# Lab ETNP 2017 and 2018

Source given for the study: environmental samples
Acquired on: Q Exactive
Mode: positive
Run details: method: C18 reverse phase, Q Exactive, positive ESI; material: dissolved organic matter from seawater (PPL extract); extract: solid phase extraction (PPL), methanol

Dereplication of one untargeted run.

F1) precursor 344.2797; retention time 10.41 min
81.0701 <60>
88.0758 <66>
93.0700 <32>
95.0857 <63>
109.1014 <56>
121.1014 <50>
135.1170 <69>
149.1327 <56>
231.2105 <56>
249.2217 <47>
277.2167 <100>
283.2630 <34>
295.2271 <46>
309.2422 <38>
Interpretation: Assigned ions: 277.2167 C18H29O2+, 135.1170 C10H15+. Composition C19H38NO4+; not identified further. (p = 1.00)

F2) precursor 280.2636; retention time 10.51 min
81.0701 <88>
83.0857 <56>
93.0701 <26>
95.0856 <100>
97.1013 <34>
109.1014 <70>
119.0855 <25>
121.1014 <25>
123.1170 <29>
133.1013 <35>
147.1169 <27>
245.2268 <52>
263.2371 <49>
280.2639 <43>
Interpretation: Composition C18H34NO+; not identified further. Class: Fatty Acyls. (p = 0.99)

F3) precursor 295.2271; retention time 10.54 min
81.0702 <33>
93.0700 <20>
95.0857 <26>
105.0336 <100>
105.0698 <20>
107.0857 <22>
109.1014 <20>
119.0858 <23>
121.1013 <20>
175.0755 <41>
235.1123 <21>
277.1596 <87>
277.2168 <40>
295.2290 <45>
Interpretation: Fragments: 277.2168 C18H29O2+, 105.0336 C7H5O+, 81.0702 C6H9+. Composition C18H31O3+; not identified further. (p = 1.00)

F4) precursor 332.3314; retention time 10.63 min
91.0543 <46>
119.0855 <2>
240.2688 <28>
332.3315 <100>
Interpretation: Benzyl-dimethyl-tetradecylammonium, CCCCCCCCCCCCCC[N+](C)(C)Cc1ccccc1 or a close isomer (C23H42N, [M]+). Class: Benzene and substituted derivatives. (p = 0.99).
Ranked candidates for C23H42N [M]+: 99% Benzyl-dimethyl-tetradecylammonium, CCCCCCCCCCCCCC[N+](C)(C)Cc1ccccc1 | 1% not listed

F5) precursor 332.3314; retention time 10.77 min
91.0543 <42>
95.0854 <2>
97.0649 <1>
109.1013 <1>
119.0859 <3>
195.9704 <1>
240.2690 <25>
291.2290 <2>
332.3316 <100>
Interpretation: Composition C23H42N+; not identified further. Class: Benzene and substituted derivatives. (p = 1.00)

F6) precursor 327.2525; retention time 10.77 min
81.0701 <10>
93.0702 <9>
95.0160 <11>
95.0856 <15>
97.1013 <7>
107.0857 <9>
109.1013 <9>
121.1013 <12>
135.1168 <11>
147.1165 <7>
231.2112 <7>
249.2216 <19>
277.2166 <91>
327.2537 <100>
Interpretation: Peaks explained: 277.2166 C18H29O2+, 249.2216 C17H29O+, 95.0856 C7H11+. Likely formula C19H34O4 ([M+H]+, ion C19H35O4+). (p = 0.84)

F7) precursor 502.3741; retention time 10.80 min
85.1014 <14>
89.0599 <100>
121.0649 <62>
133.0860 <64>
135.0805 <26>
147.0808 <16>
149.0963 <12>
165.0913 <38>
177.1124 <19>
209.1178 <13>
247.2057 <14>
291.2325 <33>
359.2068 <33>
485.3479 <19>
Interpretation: Assigned ions: 359.2068 C18H31O7+, 165.0913 C10H13O2+, 135.0805 C9H11O+, 121.0649 C8H9O+. Composition C27H52NO7+; not identified further. Class: Benzene and substituted derivatives. (p = 1.00)

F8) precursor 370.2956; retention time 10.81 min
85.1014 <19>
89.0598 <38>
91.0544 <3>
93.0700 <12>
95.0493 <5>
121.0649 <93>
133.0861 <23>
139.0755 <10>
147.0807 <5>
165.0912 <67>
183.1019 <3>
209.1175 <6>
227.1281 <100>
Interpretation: Main product ions: 227.1281 C12H19O4+, 165.0912 C10H13O2+, 139.0755 C8H11O2+, 121.0649 C8H9O+, 93.0700 C7H9+, 85.1014 C6H13+. Likely formula C21H36O4 ([M+NH4]+, ion C21H40NO4+). Class: Phenol ethers. (p = 0.99).
Ranked candidates for C21H36O4 [M+NH4]+: 29% CCCCCCC(C)(C)c1ccc(OCCOCCOCCO)cc1 | 71% not listed

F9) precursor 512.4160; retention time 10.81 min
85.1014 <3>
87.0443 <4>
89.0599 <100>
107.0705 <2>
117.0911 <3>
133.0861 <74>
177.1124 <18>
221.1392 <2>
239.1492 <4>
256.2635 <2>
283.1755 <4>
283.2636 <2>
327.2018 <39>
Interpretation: Likely formula C26H54O8 ([M+NH4]+, ion C26H58NO8+). Class: Organooxygen compounds. (p = 0.96).
Ranked candidates for C26H54O8 [M+NH4]+: 30% Dodecylheptaglycol, CCCCCCCCCCCCOCCOCCOCCOCCOCCOCCOCCO | 5% CCCCCCCCCCC(C)OCCOCCOCCOCCOCCOCCOCCO (in silico) | 65% not listed

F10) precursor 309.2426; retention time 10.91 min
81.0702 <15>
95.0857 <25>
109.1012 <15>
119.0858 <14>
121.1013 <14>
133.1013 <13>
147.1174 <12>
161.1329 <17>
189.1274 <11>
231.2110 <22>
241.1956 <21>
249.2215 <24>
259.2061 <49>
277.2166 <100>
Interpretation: Fragment formulas: 277.2166 C18H29O2+, 259.2061 C18H27O+. Composition C19H33O3+; not identified further. (p = 1.00)

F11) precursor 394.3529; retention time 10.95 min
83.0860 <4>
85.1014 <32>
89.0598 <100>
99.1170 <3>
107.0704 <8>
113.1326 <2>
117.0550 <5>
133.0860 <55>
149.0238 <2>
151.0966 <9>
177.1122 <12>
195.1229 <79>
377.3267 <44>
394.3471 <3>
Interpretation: Likely formula C21H44O5 ([M+NH4]+, ion C21H48NO5+). Class: Organooxygen compounds. (p = 0.94).
Ranked candidates for C21H44O5 [M+NH4]+: 13% 2-[2-[2-(2-tridecoxyethoxy)ethoxy]ethoxy]ethanol, CCCCCCCCCCCCCOCCOCCOCCOCCO | 6% 2-[2-[2-(2-tridecan-7-yloxyethoxy)ethoxy]ethoxy]ethanol, CCCCCCC(CCCCCC)OCCOCCOCCOCCO | 4% CCCCCCCCCCCC(C)OCCOCCOCCOCCO (in silico) | 77% not listed

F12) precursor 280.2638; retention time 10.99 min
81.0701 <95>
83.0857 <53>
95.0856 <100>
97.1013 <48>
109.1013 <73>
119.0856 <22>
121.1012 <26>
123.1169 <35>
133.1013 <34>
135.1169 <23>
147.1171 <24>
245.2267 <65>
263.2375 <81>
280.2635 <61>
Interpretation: Assigned ions: 263.2375 C18H31O+, 95.0856 C7H11+, 81.0701 C6H9+. Composition C18H34NO+; not identified further. Class: Fatty Acyls. (p = 0.99)

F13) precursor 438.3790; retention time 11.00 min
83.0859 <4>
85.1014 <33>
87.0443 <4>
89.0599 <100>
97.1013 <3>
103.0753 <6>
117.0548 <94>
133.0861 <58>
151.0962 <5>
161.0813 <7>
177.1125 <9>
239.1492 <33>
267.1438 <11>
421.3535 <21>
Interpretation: Main product ions: 421.3535 C23H49O6+, 239.1492 C10H23O6+, 161.0813 C7H13O4+, 117.0548 C5H9O3+, 103.0753 C5H11O2+, 85.1014 C6H13+. Likely formula C23H48O6 ([M+NH4]+, ion C23H52NO6+). Class: Organooxygen compounds. (p = 0.98).
Ranked candidates for C23H48O6 [M+NH4]+: 30% 2-[2-[2-[2-(2-tridecoxyethoxy)ethoxy]ethoxy]ethoxy]ethanol, CCCCCCCCCCCCCOCCOCCOCCOCCOCCO | 70% not listed

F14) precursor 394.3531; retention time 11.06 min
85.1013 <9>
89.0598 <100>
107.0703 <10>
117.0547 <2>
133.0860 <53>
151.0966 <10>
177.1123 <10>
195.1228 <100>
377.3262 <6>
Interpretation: Fragment formulas: 195.1228 C8H19O5+, 151.0966 C6H15O4+, 107.0703 C4H11O3+. Likely formula C21H44O5 ([M+NH4]+, ion C21H48NO5+). Class: Organooxygen compounds. (p = 0.98).
Ranked candidates for C21H44O5 [M+NH4]+: 13% 2-[2-[2-(2-tridecoxyethoxy)ethoxy]ethoxy]ethanol, CCCCCCCCCCCCCOCCOCCOCCOCCO | 6% 2-[2-[2-(2-tridecan-7-yloxyethoxy)ethoxy]ethoxy]ethanol, CCCCCCC(CCCCCC)OCCOCCOCCOCCO | 4% CCCCCCCCCCCC(C)OCCOCCOCCOCCO (in silico) | 77% not listed

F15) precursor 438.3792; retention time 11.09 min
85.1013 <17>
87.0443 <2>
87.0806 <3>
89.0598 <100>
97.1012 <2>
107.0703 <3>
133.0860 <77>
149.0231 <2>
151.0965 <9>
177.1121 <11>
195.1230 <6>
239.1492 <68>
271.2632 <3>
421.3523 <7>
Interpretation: Fragments: 421.3523 C23H49O6+, 239.1492 C10H23O6+, 195.1230 C8H19O5+, 151.0965 C6H15O4+, 85.1013 C6H13+. Likely formula C23H48O6 ([M+NH4]+, ion C23H52NO6+). Class: Organooxygen compounds. (p = 0.98).
Ranked candidates for C23H48O6 [M+NH4]+: 30% 2-[2-[2-[2-(2-tridecoxyethoxy)ethoxy]ethoxy]ethoxy]ethanol, CCCCCCCCCCCCCOCCOCCOCCOCCOCCO | 70% not listed

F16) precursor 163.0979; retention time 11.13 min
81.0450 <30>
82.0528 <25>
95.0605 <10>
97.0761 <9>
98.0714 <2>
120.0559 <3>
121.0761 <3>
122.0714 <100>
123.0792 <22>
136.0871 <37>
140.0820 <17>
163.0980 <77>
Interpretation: Assigned ions: 136.0871 C7H10N3+, 122.0714 C6H8N3+, 81.0450 C4H5N2+. Composition C8H11N4+; not identified further. (p = 1.00)

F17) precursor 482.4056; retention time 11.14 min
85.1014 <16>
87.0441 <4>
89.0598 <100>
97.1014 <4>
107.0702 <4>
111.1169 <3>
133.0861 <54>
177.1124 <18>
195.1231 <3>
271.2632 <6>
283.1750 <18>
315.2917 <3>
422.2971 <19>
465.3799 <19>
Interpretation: Likely formula C25H52O7 ([M+NH4]+, ion C25H56NO7+). Class: Organooxygen compounds. (p = 0.97).
Ranked candidates for C25H52O7 [M+NH4]+: 30% CCCCCCCCCCCCCOCCOCCOCCOCCOCCOCCO | 9% CC(C)CCCCCCCCCCOCCOCCOCCOCCOCCOCCO | 61% not listed

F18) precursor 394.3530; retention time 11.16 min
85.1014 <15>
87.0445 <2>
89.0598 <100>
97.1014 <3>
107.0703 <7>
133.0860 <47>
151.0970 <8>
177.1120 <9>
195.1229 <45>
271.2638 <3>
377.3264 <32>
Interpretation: Likely formula C21H44O5 ([M+NH4]+, ion C21H48NO5+). Class: Organooxygen compounds. (p = 0.95).
Ranked candidates for C21H44O5 [M+NH4]+: 13% 2-[2-[2-(2-tridecoxyethoxy)ethoxy]ethoxy]ethanol, CCCCCCCCCCCCCOCCOCCOCCOCCO | 6% 2-[2-[2-(2-tridecan-7-yloxyethoxy)ethoxy]ethoxy]ethanol, CCCCCCC(CCCCCC)OCCOCCOCCOCCO | 4% CCCCCCCCCCCC(C)OCCOCCOCCOCCO (in silico) | 77% not listed

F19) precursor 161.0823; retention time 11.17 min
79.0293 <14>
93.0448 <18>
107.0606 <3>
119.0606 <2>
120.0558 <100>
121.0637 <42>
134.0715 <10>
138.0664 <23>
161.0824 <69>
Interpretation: Composition C8H9N4+; not identified further. (p = 1.00)

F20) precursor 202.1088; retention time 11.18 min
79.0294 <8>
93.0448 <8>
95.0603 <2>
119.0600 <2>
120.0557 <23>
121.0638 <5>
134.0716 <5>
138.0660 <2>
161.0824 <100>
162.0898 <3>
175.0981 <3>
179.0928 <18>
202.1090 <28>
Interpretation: Peaks explained: 161.0824 C8H9N4+, 134.0716 C7H8N3+, 120.0557 C6H6N3+, 93.0448 C5H5N2+, 79.0294 C4H3N2+. Composition C10H12N5+; not identified further. (p = 0.99)

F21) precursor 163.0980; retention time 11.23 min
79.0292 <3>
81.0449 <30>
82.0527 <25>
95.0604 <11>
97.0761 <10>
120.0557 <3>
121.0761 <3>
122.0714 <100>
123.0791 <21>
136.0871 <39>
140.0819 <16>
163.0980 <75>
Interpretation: Composition C8H11N4+; not identified further. (p = 1.00)

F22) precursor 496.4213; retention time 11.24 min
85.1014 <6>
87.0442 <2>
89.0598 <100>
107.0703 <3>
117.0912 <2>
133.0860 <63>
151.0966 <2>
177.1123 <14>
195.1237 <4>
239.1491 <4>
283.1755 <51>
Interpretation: Likely formula C26H54O7 ([M+NH4]+, ion C26H58NO7+). Class: Organooxygen compounds. (p = 0.92).
Ranked candidates for C26H54O7 [M+NH4]+: 30% 3,6,9,12,15,18-Hexaoxadotriacontan-1-ol, CCCCCCCCCCCCCCOCCOCCOCCOCCOCCOCCO | 7% CCCCCCCCCCCCC(C)OCCOCCOCCOCCOCCOCCO (in silico) | 63% not listed

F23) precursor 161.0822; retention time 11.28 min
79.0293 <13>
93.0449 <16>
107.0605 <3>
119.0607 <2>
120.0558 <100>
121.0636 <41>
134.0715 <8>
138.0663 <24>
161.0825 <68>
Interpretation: Fragment formulas: 120.0558 C6H6N3+, 93.0449 C5H5N2+, 79.0293 C4H3N2+. Composition C8H9N4+; not identified further. (p = 1.00)

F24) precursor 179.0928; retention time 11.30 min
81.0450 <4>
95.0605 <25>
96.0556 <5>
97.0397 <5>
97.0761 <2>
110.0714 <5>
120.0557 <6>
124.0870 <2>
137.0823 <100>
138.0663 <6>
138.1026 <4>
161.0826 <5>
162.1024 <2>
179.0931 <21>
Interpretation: Composition C8H11N4O+; not identified further. (p = 1.00)

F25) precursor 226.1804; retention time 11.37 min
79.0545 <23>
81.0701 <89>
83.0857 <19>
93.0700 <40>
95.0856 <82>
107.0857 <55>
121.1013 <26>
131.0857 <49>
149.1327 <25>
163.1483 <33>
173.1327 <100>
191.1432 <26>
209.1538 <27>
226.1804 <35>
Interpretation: Main product ions: 173.1327 C13H17+, 107.0857 C8H11+, 95.0856 C7H11+, 81.0701 C6H9+. Level 3: related to the [M+H-H2O]+ ion of Brassylic acid, O=C(O)CCCCCCCCCCCC(=O)O, with +HN -O (-0.9840 Da). (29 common, 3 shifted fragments) That gives C13H24NO2+. Suggests O replaced by NH (such as acid to amide). The scaffold is a hypothesis.

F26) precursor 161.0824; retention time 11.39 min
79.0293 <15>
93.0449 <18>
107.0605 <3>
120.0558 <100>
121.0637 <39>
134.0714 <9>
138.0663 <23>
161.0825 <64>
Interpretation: Peaks explained: 120.0558 C6H6N3+, 93.0449 C5H5N2+, 79.0293 C4H3N2+. Composition C8H9N4+; not identified further. (p = 1.00)

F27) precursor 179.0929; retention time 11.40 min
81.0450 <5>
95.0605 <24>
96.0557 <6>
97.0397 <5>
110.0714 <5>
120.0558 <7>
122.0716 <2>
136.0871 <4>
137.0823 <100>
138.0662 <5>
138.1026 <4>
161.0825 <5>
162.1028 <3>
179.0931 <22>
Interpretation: Composition C8H11N4O+; not identified further. (p = 1.00)

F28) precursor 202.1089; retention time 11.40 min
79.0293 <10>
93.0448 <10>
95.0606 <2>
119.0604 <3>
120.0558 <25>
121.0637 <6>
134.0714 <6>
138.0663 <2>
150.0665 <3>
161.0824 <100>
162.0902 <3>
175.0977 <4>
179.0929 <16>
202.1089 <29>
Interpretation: Assigned ions: 161.0824 C8H9N4+, 120.0558 C6H6N3+, 93.0448 C5H5N2+, 79.0293 C4H3N2+. Composition C10H12N5+; not identified further. (p = 0.99)

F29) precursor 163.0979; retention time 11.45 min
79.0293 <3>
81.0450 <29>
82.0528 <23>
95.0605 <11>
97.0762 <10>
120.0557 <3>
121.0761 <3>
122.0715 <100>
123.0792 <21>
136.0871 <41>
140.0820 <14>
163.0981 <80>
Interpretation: Composition C8H11N4+; not identified further. (p = 1.00)

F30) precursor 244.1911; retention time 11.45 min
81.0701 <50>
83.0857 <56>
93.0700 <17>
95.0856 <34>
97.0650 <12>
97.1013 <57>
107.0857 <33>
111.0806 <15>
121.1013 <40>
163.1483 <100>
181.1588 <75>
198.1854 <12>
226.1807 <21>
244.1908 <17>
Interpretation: Composition C13H26NO3+; not identified further. (p = 1.00)

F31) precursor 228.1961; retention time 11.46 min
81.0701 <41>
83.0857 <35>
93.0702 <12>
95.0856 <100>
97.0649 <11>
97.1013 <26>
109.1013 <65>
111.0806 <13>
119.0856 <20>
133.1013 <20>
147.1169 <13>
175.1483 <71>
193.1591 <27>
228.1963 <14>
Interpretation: Composition C13H26NO2+; not identified further. Class: Fatty Acyls. (p = 1.00)

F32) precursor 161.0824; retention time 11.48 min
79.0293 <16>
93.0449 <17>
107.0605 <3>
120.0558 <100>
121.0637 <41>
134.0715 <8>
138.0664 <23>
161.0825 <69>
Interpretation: Main product ions: 134.0715 C7H8N3+, 120.0558 C6H6N3+, 93.0449 C5H5N2+, 79.0293 C4H3N2+. Composition C8H9N4+; not identified further. (p = 1.00)

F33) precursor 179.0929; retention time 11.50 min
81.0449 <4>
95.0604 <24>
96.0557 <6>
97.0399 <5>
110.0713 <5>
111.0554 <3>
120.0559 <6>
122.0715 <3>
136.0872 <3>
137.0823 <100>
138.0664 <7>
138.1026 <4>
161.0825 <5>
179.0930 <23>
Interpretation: Peaks explained: 137.0823 C6H9N4+, 95.0604 C5H7N2+. Composition C8H11N4O+; not identified further. (p = 1.00)
